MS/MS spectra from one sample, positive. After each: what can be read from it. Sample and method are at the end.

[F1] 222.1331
[mz=87.044 | height=557 | annotation=C4H7O2+ / mz=91.054 | height=24 / mz=101.060 | height=999 | annotation=C5H9O2+ / mz=105.055 | height=48 | annotation=C4H9O3+ / mz=119.049 | height=55 | annotation=C8H7O+ / mz=119.070 | height=999 | annotation=C5H11O3+ / mz=135.044 | height=32 / mz=155.070 | height=44 | annotation=C8H11O3+ (CH9NO2 lost) / mz=163.039 | height=24 / mz=163.075 | height=40 / mz=173.080 | height=37 / mz=178.123 | height=63 / mz=205.107 | height=39]
Assignment: Composition C9H20NO5+; not identified further. Estimated probability 1.00. It comes off at 2.6 min.

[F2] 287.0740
[mz=79.027 | height=39 / mz=99.937 | height=42 / mz=193.047 | height=189 | annotation=C8H10NaO4+ (C2H6O4 lost) / mz=211.057 | height=111 | annotation=C8H12NaO5+ (C2H4O3 lost) / mz=287.074 | height=999 | annotation=C10H16NaO8+ precursor]
Assignment: Composition C10H16NaO8+; not identified further. Estimated probability 0.91. It comes off at 2.6 min.

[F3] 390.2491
[mz=100.112 | height=26 | annotation=C6H14N+ / mz=109.101 | height=51 | annotation=C8H13+ / mz=119.085 | height=9 / mz=144.102 | height=63 | annotation=C7H14NO2+ / mz=162.113 | height=9 / mz=173.117 | height=15 / mz=229.143 | height=18 | annotation=C12H21O4+ / mz=236.149 | height=385 | annotation=C10H22NO5+ / mz=357.736 | height=8 / mz=372.238 | height=162 | annotation=C19H34NO6+ (H2O lost) / mz=390.249 | height=999 | annotation=C19H36NO7+ precursor]
Assignment: C19H36NO7+ fits the precursor and fragments; [M+H]+ of C19H35NO7. Structure not assigned. It comes off at 2.7 min.

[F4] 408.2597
[mz=102.055 | height=108 | annotation=C4H8NO2+ / mz=116.107 | height=132 | annotation=C6H14NO+ / mz=117.055 | height=28 | annotation=C5H9O3+ / mz=117.078 | height=216 / mz=130.086 | height=111 | annotation=C6H12NO2+ / mz=144.101 | height=24 / mz=156.137 | height=30 | annotation=C9H18NO+ / mz=160.097 | height=459 | annotation=C7H14NO3+ / mz=217.131 | height=174 / mz=232.154 | height=34 | annotation=C11H22NO4+ / mz=234.134 | height=122 | annotation=C10H20NO5+ / mz=236.148 | height=117 | annotation=C10H22NO5+ / mz=260.149 | height=34 | annotation=C12H22NO5+ / mz=272.149 | height=34 / mz=277.152 | height=173 / mz=290.160 | height=655 | annotation=C13H24NO6+ / mz=304.176 | height=117 | annotation=C14H26NO6+ / mz=309.142 | height=53 / mz=318.190 | height=94 | annotation=C15H28NO6+ (C4H10O2 lost) / mz=332.208 | height=100 | annotation=C16H30NO6+ (C3H8O2 lost) / mz=346.221 | height=70 | annotation=C17H32NO6+ (C2H6O2 lost) / mz=360.238 | height=33 | annotation=C18H34NO6+ (CH4O2 lost) / mz=361.243 | height=38 / mz=390.250 | height=169 | annotation=C19H36NO7+ (H2O lost) / mz=408.259 | height=999 | annotation=C19H38NO8+ precursor]
Assignment: Level 4: C19H38NO8+. It comes off at 2.9 min.

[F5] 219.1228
[mz=83.049 | height=171 | annotation=C5H7O+ / mz=87.044 | height=765 | annotation=C4H7O2+ / mz=101.060 | height=999 | annotation=C5H9O2+ / mz=105.055 | height=50 | annotation=C4H9O3+ / mz=115.075 | height=579 | annotation=C6H11O2+ / mz=119.070 | height=473 | annotation=C5H11O3+ / mz=133.086 | height=26]
Assignment: Likely formula C10H18O5 ([M+H]+, ion C10H19O5+). Estimated probability 0.99. It comes off at 2.9 min.
Possible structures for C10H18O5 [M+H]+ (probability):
3-(3-hydroxypentanoyloxy)pentanoic acid, CCC(O)CC(=O)OC(CC)CC(=O)O (0.13)
3-(3-hydroxyhexanoyloxy)butanoic acid, CCCC(O)CC(=O)OC(C)CC(=O)O (0.12)
not listed (0.75)

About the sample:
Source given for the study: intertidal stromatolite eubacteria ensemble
MS platform: Q Exactive
Preparation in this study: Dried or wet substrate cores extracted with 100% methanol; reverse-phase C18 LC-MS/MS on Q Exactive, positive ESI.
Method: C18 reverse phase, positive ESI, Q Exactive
Material: stromatolite substrate core
Core depth: top
Extract: methanol (100%)
Project: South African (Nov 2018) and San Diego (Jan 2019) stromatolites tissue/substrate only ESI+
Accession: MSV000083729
